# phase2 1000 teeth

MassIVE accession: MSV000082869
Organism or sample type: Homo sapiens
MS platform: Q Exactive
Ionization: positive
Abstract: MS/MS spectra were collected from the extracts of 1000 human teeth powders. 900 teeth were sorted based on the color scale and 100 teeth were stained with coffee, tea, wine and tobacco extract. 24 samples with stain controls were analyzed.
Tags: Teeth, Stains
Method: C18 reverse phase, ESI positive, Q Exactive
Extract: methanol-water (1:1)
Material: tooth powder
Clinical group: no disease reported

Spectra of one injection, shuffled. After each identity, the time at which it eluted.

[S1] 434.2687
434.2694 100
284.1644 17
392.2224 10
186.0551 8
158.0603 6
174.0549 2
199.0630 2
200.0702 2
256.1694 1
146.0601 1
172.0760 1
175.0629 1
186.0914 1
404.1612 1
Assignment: Tentative composition C28H36NO3+. tR 5.4 min.
Fragment ions: 146.0601: C9H8NO+ | 158.0603: C10H8NO+ | 172.0760: C11H10NO+ | 174.0549: C10H8NO2+ | 186.0551: C11H8NO2+ | 200.0702: C12H10NO2+ | 256.1694: C17H22NO+ | 284.1644: C18H22NO2+ | 392.2224: C25H30NO3+ (C3H6 lost) | 434.2694: precursor

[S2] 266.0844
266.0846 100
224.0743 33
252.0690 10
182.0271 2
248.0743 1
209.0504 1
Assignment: Likely formula C13H15NO3S ([M+H]+, ion C13H16NO3S+). tR 4.3 min.
Fragment ions: 182.0271: C8H8NO2S+ (C5H8O lost) | 224.0743: C11H14NO2S+ (C2H2O lost) | 248.0743: C13H14NO2S+ (H2O lost) | 252.0690: C12H14NO3S+ (CH2 lost) | 266.0846: precursor

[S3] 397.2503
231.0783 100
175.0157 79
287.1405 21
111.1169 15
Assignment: Ion formula C24H38KO2+; adduct and structure open. This ion alone may not settle the call. tR 6.1 min.
Fragment ions: 111.1169: C8H15+ | 175.0157: C8H8KO2+ | 231.0783: C12H16KO2+ | 287.1405: C16H24KO2+

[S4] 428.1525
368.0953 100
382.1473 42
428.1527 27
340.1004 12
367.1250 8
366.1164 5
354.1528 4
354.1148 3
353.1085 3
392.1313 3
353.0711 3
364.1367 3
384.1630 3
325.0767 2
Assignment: Likely formula C23H25NO5S ([M+H]+, ion C23H26NO5S+). Class: Benzene and substituted derivatives. tR 5.1 min.
Fragment ions: 340.1004: C19H18NO3S+ (C4H8O2 lost) | 354.1528: C21H24NO2S+ (C2H2O3 lost) | 366.1164: C21H20NO3S+ (C2H6O2 lost) | 368.0953: C20H18NO4S+ (C3H8O lost) | 382.1473: C22H24NO3S+ (CH2O2 lost) | 428.1527: precursor

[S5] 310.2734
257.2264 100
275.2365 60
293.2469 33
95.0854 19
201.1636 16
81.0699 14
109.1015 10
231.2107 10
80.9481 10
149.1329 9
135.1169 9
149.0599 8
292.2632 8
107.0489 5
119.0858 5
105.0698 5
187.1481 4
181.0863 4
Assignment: Level 3: related to the [M+NH4]+ ion of Oxandrolone, CC12COC(=O)CC1CCC1C2CCC2(C)C1CCC2(C)O, with +H2 -O (-13.9793 Da). 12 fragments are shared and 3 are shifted. Formula C19H32O2, [M+NH4]+. The scaffold is a hypothesis. tR 5.8 min.
Fragment ions: 81.0699: C6H9+ | 95.0854: C7H11+ | 105.0698: C8H9+ | 109.1015: C8H13+ | 119.0858: C9H11+ | 135.1169: C10H15+ | 149.1329: C11H17+ | 257.2264: C19H29+ (2 H2O + NH3 lost) | 275.2365: C19H31O+ (H2O + NH3 lost) | 293.2469: C19H33O2+ (NH3 lost)
